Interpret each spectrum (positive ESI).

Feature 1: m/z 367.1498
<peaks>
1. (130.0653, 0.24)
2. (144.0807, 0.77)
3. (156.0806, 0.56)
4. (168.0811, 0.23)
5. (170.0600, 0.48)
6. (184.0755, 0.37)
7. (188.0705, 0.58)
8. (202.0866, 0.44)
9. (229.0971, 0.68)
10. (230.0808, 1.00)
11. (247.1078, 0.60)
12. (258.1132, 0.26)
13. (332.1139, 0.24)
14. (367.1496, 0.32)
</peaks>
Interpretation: Formula only (level 4): C17H22N2O7, [M+H]+. tR 0.4 min.
Peaks:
- 130.0653: C9H8N+
- 144.0807: C10H10N+
- 156.0806: C11H10N+
- 168.0811: C12H10N+
- 170.0600: C11H8NO+
- 184.0755: C12H10NO+
- 188.0705: C11H10NO2+
- 202.0866: C12H12NO2+
- 229.0971: C13H13N2O2+
- 230.0808: C13H12NO3+
- 247.1078: C13H15N2O3+
- 258.1132: C15H16NO3+
- 367.1496: C17H23N2O7+ precursor

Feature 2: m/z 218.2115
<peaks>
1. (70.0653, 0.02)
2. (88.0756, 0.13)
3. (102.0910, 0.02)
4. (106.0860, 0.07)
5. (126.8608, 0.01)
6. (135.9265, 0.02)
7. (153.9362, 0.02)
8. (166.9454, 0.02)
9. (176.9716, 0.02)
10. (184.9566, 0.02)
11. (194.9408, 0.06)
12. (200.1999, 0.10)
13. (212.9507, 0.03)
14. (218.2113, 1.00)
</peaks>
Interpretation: The ion is C12H28NO2+. tR 3.3 min.
Peaks:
- 200.1999: C12H26NO+
- 218.2113: C12H28NO2+ precursor

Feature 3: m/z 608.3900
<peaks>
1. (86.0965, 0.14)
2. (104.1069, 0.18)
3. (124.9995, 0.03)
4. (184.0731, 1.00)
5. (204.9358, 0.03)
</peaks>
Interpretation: C30H59NO9P+; most likely C30H58NO9P as [M+H]+. No structure assigned. Class: Glycerophospholipids. tR 6.7 min.
Peaks:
- 86.0965: C5H12N+
- 104.1069: C5H14NO+
- 184.0731: C5H15NO4P+

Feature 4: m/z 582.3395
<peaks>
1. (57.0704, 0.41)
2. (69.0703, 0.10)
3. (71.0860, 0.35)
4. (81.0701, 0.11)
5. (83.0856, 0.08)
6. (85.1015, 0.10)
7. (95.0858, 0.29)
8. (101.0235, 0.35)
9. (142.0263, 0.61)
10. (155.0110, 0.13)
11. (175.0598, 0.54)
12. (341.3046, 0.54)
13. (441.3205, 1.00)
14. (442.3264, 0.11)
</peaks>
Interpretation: The ion is C27H53NO10P+. Class: Glycerophospholipids. tR 6.9 min.
Peaks:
- 57.0704: C4H9+
- 69.0703: C5H9+
- 71.0860: C5H11+
- 81.0701: C6H9+
- 83.0856: C6H11+
- 85.1015: C6H13+
- 95.0858: C7H11+
- 101.0235: C4H5O3+
- 142.0263: C2H9NO4P+
- 155.0110: C3H8O5P+
- 175.0598: C7H11O5+
- 341.3046: C21H41O3+
- 441.3205: C25H45O6+

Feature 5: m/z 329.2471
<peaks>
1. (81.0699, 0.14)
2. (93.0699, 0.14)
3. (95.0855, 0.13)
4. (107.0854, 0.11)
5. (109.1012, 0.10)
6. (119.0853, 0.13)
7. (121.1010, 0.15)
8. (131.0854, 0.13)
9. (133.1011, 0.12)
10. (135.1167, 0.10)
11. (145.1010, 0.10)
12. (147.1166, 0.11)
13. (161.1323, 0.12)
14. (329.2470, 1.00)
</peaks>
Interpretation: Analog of 2-Androstenone (CC12CCC3C(CCC4CC=CCC43C)C1CCC2=O); mass difference +56.0262, +C3H4O. That gives C22H32O2 ([M+H]+). The formula is firmer than the structure. tR 7.7 min.
Peaks:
- 81.0699: C6H9+
- 93.0699: C7H9+
- 95.0855: C7H11+
- 107.0854: C8H11+
- 109.1012: C8H13+
- 119.0853: C9H11+
- 121.1010: C9H13+
- 131.0854: C10H11+
- 133.1011: C10H13+
- 135.1167: C10H15+
- 145.1010: C11H13+
- 147.1166: C11H15+
- 161.1323: C12H17+
- 329.2470: C22H33O2+ precursor

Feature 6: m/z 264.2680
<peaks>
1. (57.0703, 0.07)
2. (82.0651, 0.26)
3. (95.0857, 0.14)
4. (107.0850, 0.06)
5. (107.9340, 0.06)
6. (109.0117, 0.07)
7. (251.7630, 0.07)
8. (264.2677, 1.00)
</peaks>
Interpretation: The ion is C18H34N+. tR 8.7 min.
Peaks:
- 57.0703: C4H9+
- 82.0651: C5H8N+
- 95.0857: C7H11+
- 107.0850: C8H11+
- 264.2677: C18H34N+ precursor

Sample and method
Organism or sample type: Mus musculus
MS platform: Q Exactive
Preparation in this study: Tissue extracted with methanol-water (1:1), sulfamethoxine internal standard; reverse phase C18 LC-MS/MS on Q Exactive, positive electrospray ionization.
Sex: female
Extract: methanol-water (1:1)
Method: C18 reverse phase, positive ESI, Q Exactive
Material: uterus
Study: ABX 3D Mouse Plates 17-21
